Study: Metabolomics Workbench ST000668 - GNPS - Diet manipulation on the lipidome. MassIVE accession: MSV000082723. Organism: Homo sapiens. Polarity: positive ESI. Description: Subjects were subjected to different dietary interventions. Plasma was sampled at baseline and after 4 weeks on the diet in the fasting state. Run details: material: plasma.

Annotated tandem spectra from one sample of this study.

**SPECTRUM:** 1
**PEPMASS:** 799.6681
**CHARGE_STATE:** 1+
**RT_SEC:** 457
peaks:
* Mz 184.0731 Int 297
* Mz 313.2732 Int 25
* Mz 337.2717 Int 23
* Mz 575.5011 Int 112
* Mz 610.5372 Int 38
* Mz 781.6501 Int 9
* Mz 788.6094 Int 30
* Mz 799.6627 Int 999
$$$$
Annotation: [M+H]+ of SM 41:2;O2, C46H91N2O6P (rule-based lipid annotation).
Peak formulas, by exact mass: 799.6627 precursor | 313.2732 C19H37O3+ | 184.0731 C5H15NO4P+

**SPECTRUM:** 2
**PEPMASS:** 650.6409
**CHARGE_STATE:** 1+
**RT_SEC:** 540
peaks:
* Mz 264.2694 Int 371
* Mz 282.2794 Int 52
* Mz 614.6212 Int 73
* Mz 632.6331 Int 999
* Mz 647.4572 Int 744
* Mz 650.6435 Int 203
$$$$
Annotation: Fragments are those of a ceramide. Mass fits Cer 18:1;O2/24:0, C42H83NO3, as [M+H]+.
Peak formulas, by exact mass: 650.6435 precursor | 632.6331 C42H82NO2+ loss of H2O | 614.6212 C42H80NO+ loss of 2 H2O | 282.2794 C18H36NO+ | 264.2694 C18H34N+

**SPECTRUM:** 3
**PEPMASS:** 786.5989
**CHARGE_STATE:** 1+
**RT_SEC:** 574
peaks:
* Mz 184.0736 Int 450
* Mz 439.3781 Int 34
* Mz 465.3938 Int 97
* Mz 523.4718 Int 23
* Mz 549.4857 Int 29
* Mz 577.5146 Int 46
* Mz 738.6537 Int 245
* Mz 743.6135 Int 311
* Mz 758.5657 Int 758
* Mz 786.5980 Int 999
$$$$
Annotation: Lipid: PC 36:2 (C44H84NO8P, [M+H]+).
Peak formulas, by exact mass: 786.5980 precursor | 758.5657 C42H81NO8P+ loss of C2H4 | 465.3938 C29H53O4+ | 439.3781 C27H51O4+ | 184.0736 C5H15NO4P+

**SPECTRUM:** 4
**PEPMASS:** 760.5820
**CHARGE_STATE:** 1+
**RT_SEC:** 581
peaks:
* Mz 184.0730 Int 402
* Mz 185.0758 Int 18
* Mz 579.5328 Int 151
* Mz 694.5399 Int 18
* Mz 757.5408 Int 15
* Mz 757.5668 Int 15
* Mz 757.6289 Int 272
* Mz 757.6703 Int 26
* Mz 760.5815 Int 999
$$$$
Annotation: phosphatidylcholine; PC 34:1; C42H82NO8P; [M+H]+. Sum composition; the individual chains are not resolved.
Peak formulas, by exact mass: 760.5815 precursor | 694.5399 C37H77NO8P+ loss of C5H6 | 579.5328 C37H71O4+ | 184.0730 C5H15NO4P+

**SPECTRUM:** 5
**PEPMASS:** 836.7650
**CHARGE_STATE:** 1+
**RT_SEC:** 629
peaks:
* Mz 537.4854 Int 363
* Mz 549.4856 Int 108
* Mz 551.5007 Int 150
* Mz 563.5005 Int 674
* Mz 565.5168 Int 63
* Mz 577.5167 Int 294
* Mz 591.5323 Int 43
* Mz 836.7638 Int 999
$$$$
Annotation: Level 3: TG 49:1 | C52H98O6 | [M+NH4]+.
Peak formulas, by exact mass: 836.7638 precursor | 591.5323 C38H71O4+ | 577.5167 C37H69O4+ | 565.5168 C36H69O4+ | 563.5005 C36H67O4+ | 551.5007 C35H67O4+ | 549.4856 C35H65O4+ | 537.4854 C34H65O4+

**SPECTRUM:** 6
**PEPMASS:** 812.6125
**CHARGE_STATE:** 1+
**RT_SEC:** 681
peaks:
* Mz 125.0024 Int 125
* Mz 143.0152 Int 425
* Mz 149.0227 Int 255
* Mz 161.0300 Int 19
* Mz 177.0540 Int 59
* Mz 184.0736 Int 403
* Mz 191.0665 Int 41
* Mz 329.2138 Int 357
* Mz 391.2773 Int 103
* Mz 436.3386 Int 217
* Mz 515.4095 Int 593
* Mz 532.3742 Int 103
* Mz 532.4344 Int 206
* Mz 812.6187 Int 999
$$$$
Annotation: Level 3: PC 38:3 | C46H86NO8P | [M+H]+. Only the total of carbons and double bonds is known.
Peak formulas, by exact mass: 812.6187 precursor | 532.4344 C33H58NO4+ | 532.3742 C28H55NO6P+ | 515.4095 C33H55O4+ | 184.0736 C5H15NO4P+ | 177.0540 C10H9O3+ | 149.0227 C8H5O3+
